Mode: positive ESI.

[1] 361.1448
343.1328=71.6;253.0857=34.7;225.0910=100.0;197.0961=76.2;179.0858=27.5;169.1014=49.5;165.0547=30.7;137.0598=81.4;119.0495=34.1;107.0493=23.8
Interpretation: Ion formula C23H21O4+; adduct and structure open. Possibly formed in the source. Confidence 0.99. It comes off at 3.6 min.

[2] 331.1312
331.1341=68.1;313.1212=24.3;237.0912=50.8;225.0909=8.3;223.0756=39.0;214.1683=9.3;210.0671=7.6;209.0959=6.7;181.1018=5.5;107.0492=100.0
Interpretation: Ion formula C22H19O3+; adduct and structure open. Possibly formed in the source. Confidence 0.94. It comes off at 3.6 min.

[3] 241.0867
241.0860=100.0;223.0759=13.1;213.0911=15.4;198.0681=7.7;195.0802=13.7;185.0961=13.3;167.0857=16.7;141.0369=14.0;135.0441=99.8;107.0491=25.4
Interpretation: Best ion formula, uncertain: C15H13O3+. Confidence 0.82. It comes off at 3.6 min.

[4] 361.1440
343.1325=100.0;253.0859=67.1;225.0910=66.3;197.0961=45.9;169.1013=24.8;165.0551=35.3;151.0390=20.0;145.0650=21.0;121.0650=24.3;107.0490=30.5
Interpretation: Ion formula C23H21O4+; adduct and structure open. Possibly formed in the source. Confidence 0.99. It comes off at 3.7 min.

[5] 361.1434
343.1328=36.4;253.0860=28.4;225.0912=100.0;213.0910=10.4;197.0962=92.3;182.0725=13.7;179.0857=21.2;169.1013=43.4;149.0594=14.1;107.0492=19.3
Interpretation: Ion formula C23H21O4+; adduct and structure open. Possibly formed in the source. Confidence 1.00. It comes off at 3.5 min.

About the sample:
Source: Marinobacter
Acquired on: Q Exactive
Preparation in this study: C18 reversed-phase UHPLC on a Thermo Q Exactive, positive polarity data-dependent MS/MS.
Study: Bacterial inhibitory zone exp 20190118
